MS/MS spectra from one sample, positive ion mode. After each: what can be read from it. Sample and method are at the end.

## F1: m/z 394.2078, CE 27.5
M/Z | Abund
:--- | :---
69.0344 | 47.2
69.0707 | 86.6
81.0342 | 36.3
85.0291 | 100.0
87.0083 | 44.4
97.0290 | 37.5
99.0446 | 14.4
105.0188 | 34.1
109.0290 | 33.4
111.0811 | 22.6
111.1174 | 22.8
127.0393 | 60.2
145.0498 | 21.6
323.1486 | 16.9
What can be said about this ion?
Ion C17H32NO9+, likely [M+NH4]+ of C17H28O9; structure open.
Assigned peaks: 69.0344 C4H5O+ | 69.0707 C5H9+ | 81.0342 C5H5O+ | 85.0291 C4H5O2+ | 87.0083 C3H3O3+ | 97.0290 C5H5O2+ | 99.0446 C5H7O2+ | 105.0188 C3H5O4+ | 109.0290 C6H5O2+ | 111.0811 C7H11O+ | 111.1174 C8H15+ | 127.0393 C6H7O3+ | 145.0498 C6H9O4+ | 323.1486 C17H23O6+ loss of H9NO3
Possible structures for C17H28O9 [M+NH4]+ (probability): 14% C=CCCCCCCOC1OC(COC(=O)CC(=O)O)C(O)C(O)C1O (in silico) | 86% other

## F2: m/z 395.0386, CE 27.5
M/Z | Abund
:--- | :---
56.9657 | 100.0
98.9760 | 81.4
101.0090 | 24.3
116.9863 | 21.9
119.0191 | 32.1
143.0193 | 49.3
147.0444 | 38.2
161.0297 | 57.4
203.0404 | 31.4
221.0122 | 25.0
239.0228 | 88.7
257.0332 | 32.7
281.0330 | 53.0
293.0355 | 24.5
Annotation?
Unknown.

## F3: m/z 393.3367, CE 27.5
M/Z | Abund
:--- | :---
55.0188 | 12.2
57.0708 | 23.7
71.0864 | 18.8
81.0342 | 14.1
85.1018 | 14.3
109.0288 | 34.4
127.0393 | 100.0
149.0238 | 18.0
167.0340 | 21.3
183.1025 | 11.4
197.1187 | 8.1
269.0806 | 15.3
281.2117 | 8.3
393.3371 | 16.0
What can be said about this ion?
Ion formula C25H45O3+; adduct and structure open.
Assigned peaks: 55.0188 C3H3O+ | 57.0708 C4H9+ | 71.0864 C5H11+ | 81.0342 C5H5O+ | 85.1018 C6H13+ | 109.0288 C6H5O2+ | 127.0393 C6H7O3+ | 183.1025 C10H15O3+ | 281.2117 C17H29O3+ | 393.3371 C25H45O3+ precursor

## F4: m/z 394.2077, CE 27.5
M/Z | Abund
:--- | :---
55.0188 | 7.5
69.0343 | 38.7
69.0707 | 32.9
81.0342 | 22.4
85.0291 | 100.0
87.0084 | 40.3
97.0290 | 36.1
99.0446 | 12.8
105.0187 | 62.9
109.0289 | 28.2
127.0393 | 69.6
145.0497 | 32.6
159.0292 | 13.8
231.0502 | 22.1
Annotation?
Ion C17H32NO9+, likely [M+NH4]+ of C17H28O9; structure open.
Assigned peaks: 55.0188 C3H3O+ | 69.0343 C4H5O+ | 69.0707 C5H9+ | 81.0342 C5H5O+ | 85.0291 C4H5O2+ | 87.0084 C3H3O3+ | 97.0290 C5H5O2+ | 99.0446 C5H7O2+ | 105.0187 C3H5O4+ | 109.0289 C6H5O2+ | 127.0393 C6H7O3+ | 145.0497 C6H9O4+ | 159.0292 C6H7O5+
Possible structures for C17H28O9 [M+NH4]+ (probability): 14% C=CCCCCCCOC1OC(COC(=O)CC(=O)O)C(O)C(O)C1O (in silico) | 86% other

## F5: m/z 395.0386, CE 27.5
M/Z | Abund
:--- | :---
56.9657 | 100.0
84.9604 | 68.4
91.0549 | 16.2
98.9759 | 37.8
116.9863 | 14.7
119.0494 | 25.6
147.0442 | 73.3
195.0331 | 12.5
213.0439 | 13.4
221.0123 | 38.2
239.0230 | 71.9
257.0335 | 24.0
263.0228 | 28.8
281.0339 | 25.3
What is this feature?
No annotation.

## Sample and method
Organism listed for the study: Rhynchosia volubilis
Acquired on: Q Exactive
Project: Reference metabolome of Rhynchosia volubilis, several tissues, redundant spectra removed
